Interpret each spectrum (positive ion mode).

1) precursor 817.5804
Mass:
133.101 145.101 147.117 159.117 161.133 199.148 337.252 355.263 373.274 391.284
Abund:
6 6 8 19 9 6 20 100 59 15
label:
[C10H13+] [C11H13+] [C11H15+] [C12H15+] [C12H17+] [C15H19+] [C24H33O+] [C24H35O2+] [C24H37O3+] [C24H39O4+]
Which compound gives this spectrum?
The ion is C48H81O10+. Class: Steroids and steroid derivatives. Estimated probability 1.00. Observed at 297 s.
Ranked candidates for C24H40O5 [2M+H]+: 30% Muricholic acid, CC(CCC(=O)O)C1CCC2C3C(O)C(O)C4CC(O)CCC4(C)C3CCC12C; 70% other

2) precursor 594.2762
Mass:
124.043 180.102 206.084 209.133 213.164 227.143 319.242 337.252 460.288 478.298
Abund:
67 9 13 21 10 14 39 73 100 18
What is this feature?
No annotation. Observed at 301 s.

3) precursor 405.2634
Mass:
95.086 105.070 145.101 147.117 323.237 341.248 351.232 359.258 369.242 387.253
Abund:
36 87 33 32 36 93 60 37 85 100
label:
[C7H11+] [C8H9+] [C11H13+] [C11H15+] [C23H31O+ loss of CH6O4] [C23H33O2+ loss of CH2O2 + H2O] [C24H31O2+ loss of 3 H2O] - [C24H33O3+ loss of 2 H2O] [C24H35O4+ loss of H2O]
Annotation?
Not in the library, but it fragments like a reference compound (CC(CCC(=O)O)C1CCC2C3C(=O)C(O)C4CC(O)CCC4(C)C3CCC12C) offset by -2.0157 = -H2. So [M+H]+ of C24H36O5. The scaffold is a hypothesis. Observed at 303 s.

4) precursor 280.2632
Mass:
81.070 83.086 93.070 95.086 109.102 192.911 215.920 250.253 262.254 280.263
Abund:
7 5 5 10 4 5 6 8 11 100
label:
[C6H9+] [C6H11+] [C7H9+] [C7H11+] [C8H13+] - - [C17H32N+ loss of CH2O] [C18H32N+ loss of H2O] [C18H34NO+ precursor]
Best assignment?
The ion is C18H34NO+. Estimated probability 1.00. Observed at 304 s.

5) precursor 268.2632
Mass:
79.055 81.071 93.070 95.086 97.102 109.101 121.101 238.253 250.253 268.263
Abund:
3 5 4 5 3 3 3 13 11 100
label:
[C6H7+] [C6H9+] [C7H9+] [C7H11+] [C7H13+] [C8H13+] [C9H13+] [C16H32N+ loss of CH2O] [C17H32N+ loss of H2O] [C17H34NO+ precursor]
Annotation?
The ion is C17H34NO+. Estimated probability 1.00. Observed at 306 s.

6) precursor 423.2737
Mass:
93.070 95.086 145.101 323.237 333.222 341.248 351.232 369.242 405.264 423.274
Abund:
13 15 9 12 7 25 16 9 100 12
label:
[C7H9+] [C7H11+] [C11H13+] - - [C23H33O2+ loss of CH6O4] [C24H31O2+ loss of H8O4] [C24H33O3+ loss of 3 H2O] [C24H37O5+ loss of H2O] [C24H39O6+ precursor]
What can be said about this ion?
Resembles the [M+H]+ spectrum of 12-Ketolithocholic acid (CC(CCC(=O)O)C1CCC2C3CCC4CC(O)CCC4(C)C3CC(=O)C12C, m/z 391.2843); the precursor differs by +O2. So [M+H]+ of C24H38O6. The link is tentative. Observed at 306 s.

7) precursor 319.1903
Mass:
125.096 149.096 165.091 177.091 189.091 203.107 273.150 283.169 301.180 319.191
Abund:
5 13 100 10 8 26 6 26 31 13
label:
[C8H13O+] [C10H13O+] [C10H13O2+] [C11H13O2+] [C12H13O2+] [C13H15O2+] - [C19H23O2+ loss of 2 H2O] [C19H25O3+ loss of H2O] [C19H27O4+ precursor]
Best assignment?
The ion is C19H27O4+. Estimated probability 1.00. Observed at 308 s.

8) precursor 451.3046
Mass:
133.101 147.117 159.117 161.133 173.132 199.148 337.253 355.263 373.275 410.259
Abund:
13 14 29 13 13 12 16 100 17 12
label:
[C10H13+] [C11H15+] [C12H15+] [C12H17+] [C13H17+] [C15H19+] [C24H33O+] [C24H35O2+ loss of C2H8O4] [C24H37O3+ loss of C2H6O3] -
Which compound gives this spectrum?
Likely formula C26H42O6 ([M+H]+, ion C26H43O6+). Class: Steroids and steroid derivatives. Estimated probability 0.95. Observed at 315 s.

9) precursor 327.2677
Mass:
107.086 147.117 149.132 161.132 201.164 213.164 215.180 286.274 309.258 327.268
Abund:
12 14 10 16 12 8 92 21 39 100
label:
[C8H11+] [C11H15+] [C11H17+] [C12H17+] [C15H21+] [C16H21+] [C16H23+] - [C23H33+ loss of H2O] [C23H35O+ precursor]
Annotation?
Best ion formula, uncertain: C23H35O+. Estimated probability 0.69. Observed at 316 s.

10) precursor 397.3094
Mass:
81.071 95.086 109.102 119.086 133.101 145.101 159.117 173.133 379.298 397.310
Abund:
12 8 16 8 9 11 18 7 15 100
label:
[C6H9+] [C7H11+] [C8H13+] [C9H11+] [C10H13+] [C11H13+] [C12H15+] [C13H17+] - [C27H41O2+ precursor]
Annotation?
The ion is C27H41O2+. Estimated probability 1.00. Observed at 317 s.

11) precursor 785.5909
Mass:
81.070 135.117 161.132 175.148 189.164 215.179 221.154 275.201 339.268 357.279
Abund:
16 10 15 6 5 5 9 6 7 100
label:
[C6H9+] [C10H15+] [C12H17+] [C13H19+] [C14H21+] [C16H23+] [C14H21O2+] [C18H27O2+] [C24H35O+] [C24H37O2+]
What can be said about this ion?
The ion is C48H81O8+. Class: Steroids and steroid derivatives. Estimated probability 1.00. Observed at 317 s.
Ranked candidates for C24H40O4 [2M+H]+: 30% Hyodeoxycholic acid, CC(CCC(=O)O)C1CCC2C3CC(O)C4CC(O)CCC4(C)C3CCC12C; 12% ChenoDeoxyCholic acid, CC(CCC(=O)O)C1CCC2C3C(O)CC4CC(O)CCC4(C)C3CCC12C; 4% CC(CCC(=O)O)C1CCC2C3CCC4CC(O)CCC4(C)C3C(O)CC12C; 54% other

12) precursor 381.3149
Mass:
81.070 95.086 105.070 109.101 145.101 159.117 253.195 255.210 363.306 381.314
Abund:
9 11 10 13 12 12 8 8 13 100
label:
[C6H9+] [C7H11+] [C8H9+] [C8H13+] [C11H13+] [C12H15+] [C19H25+] [C19H27+] [C27H39+ loss of H2O] [C27H41O+ precursor]
Annotation?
The ion is C27H41O+. Estimated probability 1.00. Observed at 322 s.

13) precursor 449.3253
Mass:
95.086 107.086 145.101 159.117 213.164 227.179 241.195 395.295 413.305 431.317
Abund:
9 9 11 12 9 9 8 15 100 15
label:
[C7H11+] [C8H11+] [C11H13+] [C12H15+] [C16H21+] [C17H23+] [C18H25+] [C27H39O2+ loss of 3 H2O] [C27H41O3+ loss of 2 H2O] [C27H43O4+ loss of H2O]
Identity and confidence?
The ion is C27H45O5+. Estimated probability 1.00. Observed at 322 s.

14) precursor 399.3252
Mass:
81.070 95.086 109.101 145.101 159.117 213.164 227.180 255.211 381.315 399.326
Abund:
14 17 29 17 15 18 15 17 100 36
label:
[C6H9+] [C7H11+] [C8H13+] [C11H13+] [C12H15+] [C16H21+] [C17H23+] [C19H27+] [C27H41O+ loss of H2O] [C27H43O2+ precursor]
What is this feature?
Level 3: related to the [M+H-2H2O]+ ion of Lithocholic acid, CC(CCC(=O)O)C1CCC2C3CCC4CC(O)CCC4(C)C3CCC12C, with +C3H6O (+58.0419 Da). Ion formula C27H43O2+. Treat the relationship as a lead only. Observed at 323 s.

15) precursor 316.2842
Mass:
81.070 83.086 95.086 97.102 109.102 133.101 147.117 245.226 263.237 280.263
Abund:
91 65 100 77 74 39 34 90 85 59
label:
[C6H9+] [C6H11+] [C7H11+] [C7H13+] [C8H13+] [C10H13+] [C11H15+] [C18H29+ loss of H9NO3] [C18H31O+ loss of 2 H2O + NH3] [C18H34NO+ loss of 2 H2O]
Annotation?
The ion is C18H38NO3+. Estimated probability 1.00. Observed at 323 s.

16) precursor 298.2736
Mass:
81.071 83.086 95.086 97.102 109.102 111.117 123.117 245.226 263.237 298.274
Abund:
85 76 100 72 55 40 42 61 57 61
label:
[C6H9+] [C6H11+] [C7H11+] [C7H13+] [C8H13+] [C8H15+] [C9H15+] [C18H29+ loss of 2 H2O + NH3] [C18H31O+ loss of H2O + NH3] [C18H36NO2+ precursor]
What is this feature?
The ion is C18H36NO2+. Estimated probability 1.00. Observed at 324 s.

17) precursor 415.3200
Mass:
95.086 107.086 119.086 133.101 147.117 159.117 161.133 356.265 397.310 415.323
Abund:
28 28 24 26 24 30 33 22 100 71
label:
[C7H11+] [C8H11+] [C9H11+] [C10H13+] [C11H15+] [C12H15+] [C12H17+] - [C27H41O2+ loss of H2O] [C27H43O3+ precursor]
Best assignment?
The ion is C27H43O3+. Estimated probability 1.00. Observed at 324 s.

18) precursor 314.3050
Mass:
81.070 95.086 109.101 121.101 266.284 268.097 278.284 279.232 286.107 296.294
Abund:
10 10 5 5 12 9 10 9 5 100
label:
[C6H9+] [C7H11+] [C8H13+] [C9H13+] [C18H36N+ loss of CH4O2] - [C19H36N+ loss of 2 H2O] - - [C19H38NO+ loss of H2O]
What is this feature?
Likely formula C19H39NO2 ([M+H]+, ion C19H40NO2+). Estimated probability 0.95. Observed at 325 s.

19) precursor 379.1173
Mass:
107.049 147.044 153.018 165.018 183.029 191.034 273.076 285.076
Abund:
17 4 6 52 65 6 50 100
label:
[C7H7O+] [C9H7O2+] [C7H5O4+] [C8H5O4+] [C8H7O5+] [C10H7O4+] [C15H13O5+] [C16H13O5+ loss of C6H6O]
Annotation?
The ion is C22H19O6+. Class: Diarylheptanoids. Estimated probability 1.00. Observed at 325 s.

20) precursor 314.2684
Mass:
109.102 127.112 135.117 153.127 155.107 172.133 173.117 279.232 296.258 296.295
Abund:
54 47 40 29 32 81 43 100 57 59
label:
[C8H13+] [C8H15O+] [C10H15+] [C10H17O+] [C9H15O2+] [C9H18NO2+] [C9H17O3+] [C18H31O2+ loss of H2O + NH3] [C18H34NO2+ loss of H2O] -
Which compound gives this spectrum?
The ion is C18H36NO3+. Class: Fatty Acyls. Estimated probability 1.00. Observed at 328 s.

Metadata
Sample origin: Mus musculus
Acquired on: Q Exactive
Run details: extract: methanol-water (4:1); health: healthy; treatment: iron-deficient diet; time: day 54; material: feces; method: C18 reverse phase, ESI positive, Q Exactive, microflow
Title: 09182020 Mouse diet study microflow
Keywords: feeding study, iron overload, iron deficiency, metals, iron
